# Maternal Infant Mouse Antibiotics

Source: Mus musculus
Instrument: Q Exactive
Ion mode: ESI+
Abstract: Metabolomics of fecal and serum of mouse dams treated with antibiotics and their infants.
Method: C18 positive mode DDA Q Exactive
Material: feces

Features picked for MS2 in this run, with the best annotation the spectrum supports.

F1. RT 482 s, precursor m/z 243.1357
[202.1089,100.00%] = C10H12N5+ loss of C2H3N; [161.0824,89.55%] = C8H9N4+ loss of C4H6N2; [220.1198,66.06%]; [243.1356,24.12%] = C12H15N6+ precursor; [226.1805,20.67%]; [179.0929,19.56%]; [110.0714,8.25%] = C5H8N3+; [120.0558,7.65%] = C6H6N3+; [221.1229,7.49%]; [162.0854,6.38%]; [203.1123,6.38%]; [136.0871,6.35%] = C7H10N3+; [175.0977,5.50%] = C9H11N4+ loss of C3H4N2; [163.0980,5.25%] = C8H11N4+ loss of C4H4N2; [134.0714,5.11%] = C7H8N3+; [56.0499,5.03%] = C3H6N+; [122.0714,5.00%] = C6H8N3+; [119.0606,4.80%] = C7H7N2+; [135.0667,4.44%] = C6H7N4+; [148.0870,4.43%] = C8H10N3+ loss of C4H5N3; [95.0856,4.40%] = C7H11+; [109.0762,4.35%] = C6H9N2+; [162.0784,4.11%] = C7H8N5+ loss of C5H7N; [180.1749,4.06%]; [201.1138,3.63%]; [135.1169,3.60%]; [97.0761,3.44%]; [83.0858,3.29%]
Call: The ion is C12H15N6+. Another ion of the same compound would help confirm this.

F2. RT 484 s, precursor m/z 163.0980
[82.0528,100.00%]; [123.0792,92.04%] = C6H9N3+•; [81.0450,53.66%] = C4H5N2+ loss of C4H6N2; [54.0344,52.25%] = C3H4N+; [122.0714,48.07%] = C6H8N3+ loss of C2H3N; [163.0981,45.24%] = C8H11N4+ precursor; [140.0820,23.27%]; [83.0242,16.15%]; [124.0871,11.38%] = C6H10N3+ loss of C2HN; [121.0636,10.50%] = C6H7N3+•; [105.0336,9.34%]; [136.0872,9.08%] = C7H10N3+ loss of HCN; [124.0826,5.75%]; [98.0714,5.64%] = C4H8N3+ loss of C4H3N; [95.0605,4.78%] = C5H7N2+ loss of C3H4N2; [83.0562,4.30%]; [124.0508,4.30%]; [148.0872,4.07%]; [83.0606,3.45%]; [107.0605,2.50%]; [97.0762,2.17%]; [80.0372,2.14%]; [121.0762,2.06%]
Call: The ion is C8H11N4+.

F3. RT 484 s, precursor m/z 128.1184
[111.0918,100.00%] = C6H11N2+ loss of NH3; [70.0655,23.71%] = C4H8N+ loss of C2H6N2; [59.0609,22.89%] = C2H7N2+ loss of C4H7N; [60.0449,15.77%]; [128.1184,12.87%] = C6H14N3+ precursor; [83.0606,8.44%] = C4H7N2+ loss of C2H7N; [85.0762,6.93%] = C4H9N2+ loss of C2H5N; [112.0951,6.23%]; [58.0657,2.55%]; [84.0810,2.28%]
Call: The ion is C6H14N3+.
Structure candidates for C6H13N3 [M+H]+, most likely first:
2-(2-methyl-4,5-dihydroimidazol-1-yl)ethanamine, CC1=NCCN1CCN 0.10
other 0.90

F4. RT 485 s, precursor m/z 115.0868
[97.0762,100.00%] = C5H9N2+ loss of H2O; [73.0764,82.32%] = C3H9N2+ loss of C2H2O; [70.0655,55.71%] = C4H8N+ loss of CH3NO; [72.0812,52.00%] = C4H10N+ loss of HNCO; [67.0295,42.68%] = C3H3N2+ loss of C2H8O; [56.0501,34.16%] = C3H6N+ loss of C2H5NO; [59.0609,27.64%] = C2H7N2+ loss of C3H4O; [73.0400,24.79%] = C2H5N2O+ loss of C3H6; [74.0479,21.41%]; [115.0868,19.48%] = C5H11N2O+ precursor; [71.0608,17.52%] = C3H7N2+ loss of C2H4O; [98.0601,13.31%] = C5H8NO+ loss of NH3; [75.0556,12.08%] = C2H7N2O+ loss of C3H4; [58.0657,11.43%] = C3H8N+ loss of C2H3NO; [57.0453,11.04%] = C2H5N2+ loss of C3H6O; [74.0604,10.08%] = C3H8NO+ loss of C2H3N; [98.0713,9.28%]; [55.0548,7.70%] = C4H7+ loss of CH4N2O; [98.0965,7.64%]; [80.0497,7.56%] = C5H6N+ loss of H2O + NH3; [74.0716,7.15%]; [86.0602,6.63%] = C4H8NO+ loss of CH3N; [98.0794,6.37%]; [99.0553,6.27%] = C4H7N2O+ loss of CH4; [87.0919,6.26%] = C4H11N2+ loss of CO; [60.0449,6.03%] = C2H6NO+ loss of C3H5N; [85.0398,6.01%] = C3H5N2O+ loss of C2H6; [87.0554,5.91%] = C3H7N2O+ loss of C2H4
Call: Ion C5H11N2O+, likely [M+H]+ of C5H10N2O; structure open.

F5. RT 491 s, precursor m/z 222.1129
[222.1128,100.00%] = C12H16NO3+ precursor; [119.0493,55.66%] = C8H7O+; [58.0657,54.44%] = C3H8N+; [178.1229,43.04%] = C11H16NO+ loss of CO2; [155.9749,30.69%]; [200.9725,24.72%]; [165.0549,22.73%] = C9H9O3+ loss of C3H7N; [93.0700,18.08%] = C7H9+; [91.0543,17.96%] = C7H7+; [112.0870,17.38%]; [137.9643,15.97%]; [177.9566,15.47%]; [163.0392,13.27%] = C9H7O3+ loss of C3H9N; [135.0442,13.26%] = C8H7O2+ loss of C4H9NO; [121.0649,12.38%] = C8H9O+; [156.9828,10.43%]; [182.9620,9.63%]; [159.9461,9.01%]; [79.0545,7.42%] = C6H7+; [113.9639,6.34%]; [178.1593,5.94%]; [60.0813,5.83%] = C3H10N+; [174.9934,5.69%]; [141.9589,5.26%]; [69.0451,5.08%]; [110.0713,4.88%]; [179.1256,4.65%]; [204.1385,4.39%]
Call: The ion is C12H16NO3+.

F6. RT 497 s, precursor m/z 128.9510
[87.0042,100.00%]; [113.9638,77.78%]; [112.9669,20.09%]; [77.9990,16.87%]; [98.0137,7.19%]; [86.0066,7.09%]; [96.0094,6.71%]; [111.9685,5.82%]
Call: Not annotated.

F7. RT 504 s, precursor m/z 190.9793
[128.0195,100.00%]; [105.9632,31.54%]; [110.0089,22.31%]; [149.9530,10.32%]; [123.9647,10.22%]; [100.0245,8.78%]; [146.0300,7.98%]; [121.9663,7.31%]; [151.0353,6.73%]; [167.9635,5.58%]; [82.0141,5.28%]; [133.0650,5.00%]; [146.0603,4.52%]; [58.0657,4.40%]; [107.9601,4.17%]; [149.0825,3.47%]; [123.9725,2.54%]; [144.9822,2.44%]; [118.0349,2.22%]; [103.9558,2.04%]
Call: Unassigned.

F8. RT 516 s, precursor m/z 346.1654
[149.0599,100.00%] = C9H9O2+; [105.0336,28.03%] = C7H5O+; [164.0789,13.77%]; [150.0635,13.24%]; [253.8816,10.29%]; [222.8400,7.35%]; [222.8282,7.34%]; [106.0369,6.73%]
Call: Ion C19H24NO5+, likely [M+NH4]+ of C19H20O5; structure open. Likely class: Benzene and substituted derivatives.
Structure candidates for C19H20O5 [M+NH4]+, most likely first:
3-(2-benzoyloxyethoxy)propyl benzoate, O=C(OCCCOCCOC(=O)c1ccccc1)c1ccccc1 0.12
2-(2-benzoyloxypropoxy)ethyl benzoate, CC(COCCOC(=O)c1ccccc1)OC(=O)c1ccccc1 0.08
other 0.80
